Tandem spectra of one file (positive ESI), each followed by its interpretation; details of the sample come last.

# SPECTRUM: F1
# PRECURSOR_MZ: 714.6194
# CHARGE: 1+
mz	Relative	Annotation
69.0343	100	C4H5O+
71.0863	22	C5H11+
81.0705	29	C6H9+
83.0862	20	C6H11+
95.0861	38	C7H11+
97.1018	23	C7H13+
109.1016	44	C8H13+
111.1172	18	C8H15+
121.1016	22	C9H13+
123.1173	25
135.1171	39	C10H15+
147.1169	61	C11H15+
149.1326	25	C11H17+
155.0704	51
161.1327	53	C12H17+
175.1486	30	C13H19+
215.1798	15	C16H23+
236.1490	18
243.2102	19
369.3518	87	C27H45+
370.3547	17
475.3824	25	C33H49NO+•
Call: The ion is C49H80NO2+. Class: Steroids and steroid derivatives. It comes off at 660 s.

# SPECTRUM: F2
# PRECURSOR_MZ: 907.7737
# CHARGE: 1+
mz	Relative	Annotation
67.0551	21
69.0706	30	C5H9+
81.0705	44	C6H9+
83.0862	45	C6H11+
95.0861	63	C7H11+
97.1017	42	C7H13+
107.0859	13	C8H11+
109.1015	46	C8H13+
111.1173	22	C8H15+
121.1015	39	C9H13+
123.1171	19
135.1170	38	C10H15+
149.0189	14
149.1325	19	C11H17+
247.2420	14	C18H31+
265.2527	37	C18H33O+
359.0285	14
603.5352	100
604.5396	34
625.5170	79	C39H70NaO4+
626.5194	25
907.7708	69	C57H104NaO6+ precursor
Call: C57H104O6, [M+Na]+: TG 54:3 or an isomer (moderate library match). Only the total of carbons and double bonds is known. It comes off at 691 s.

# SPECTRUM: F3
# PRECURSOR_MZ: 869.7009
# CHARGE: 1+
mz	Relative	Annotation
67.0550	19	C5H7+
69.0707	33	C5H9+
71.0863	22	C5H11+
80.9486	28
81.0705	63	C6H9+
83.0861	36	C6H11+
85.1018	22	C6H13+
95.0861	100	C7H11+
97.1016	50	C7H13+
98.1043	44
107.0860	19	C8H11+
109.1015	54	C8H13+
111.1170	24	C8H15+
121.1015	41	C9H13+
123.0245	30
123.1172	34
135.1168	34	C10H15+
137.1327	22	C10H17+
149.0183	48
149.1327	20	C11H17+
197.0592	20
564.5060	28	C38H69K+•
Call: Tentative composition C53H98KO6+. It comes off at 683 s.

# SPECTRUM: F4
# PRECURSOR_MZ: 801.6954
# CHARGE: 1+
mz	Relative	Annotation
57.0707	15	C4H9+
69.0343	100	C4H5O+
69.0707	7	C5H9+
71.0863	20	C5H11+
81.0705	16	C6H9+
83.0862	14	C6H11+
85.1018	16	C6H13+
87.0446	9	C4H7O2+
95.0860	30	C7H11+
97.1017	16	C7H13+
98.1049	7
109.1015	20	C8H13+
111.1173	9	C8H15+
123.1171	15
155.0703	61	C8H11O3+
239.2364	7
339.2886	12	C19H40NaO3+
523.4734	23
524.4752	7
545.4534	10
551.5046	12
801.6906	17	C49H94NaO6+ precursor
Call: Tentative composition C49H94NaO6+. It comes off at 673 s.

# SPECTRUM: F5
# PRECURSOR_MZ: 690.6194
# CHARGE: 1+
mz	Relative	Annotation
57.0707	21	C4H9+
71.0864	25	C5H11+
81.0705	37	C6H9+
83.0863	30	C6H11+
85.1020	20	C6H13+
95.0861	52	C7H11+
97.1018	29	C7H13+
109.1016	53	C8H13+
111.1172	21	C8H15+
121.1016	26	C9H13+
123.1170	34
135.1172	52	C10H15+
147.1170	67	C11H15+
149.0188	28
149.1327	35	C11H17+
161.1326	69	C12H17+
175.1482	36	C13H19+
215.1804	24	C16H23+
243.2110	20	C18H27+
352.2852	23
369.3520	100	C27H45+
370.3542	23
Call: The ion is C47H80NO2+. Class: Steroids and steroid derivatives. It comes off at 675 s.

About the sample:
Organism or sample type: Mus musculus
Instrument: Q Exactive Plus
Study design: Neuro-2a cells were exposed to the neonicotinoids imidacloprid and acetamiprid at two doses, alongside untreated controls. Non-targeted lipidomics and metabolomics were used to assess changes in cellular profiles.
Sample: strain: Neuro-2a; treatment: imidacloprid; material: cells
Title: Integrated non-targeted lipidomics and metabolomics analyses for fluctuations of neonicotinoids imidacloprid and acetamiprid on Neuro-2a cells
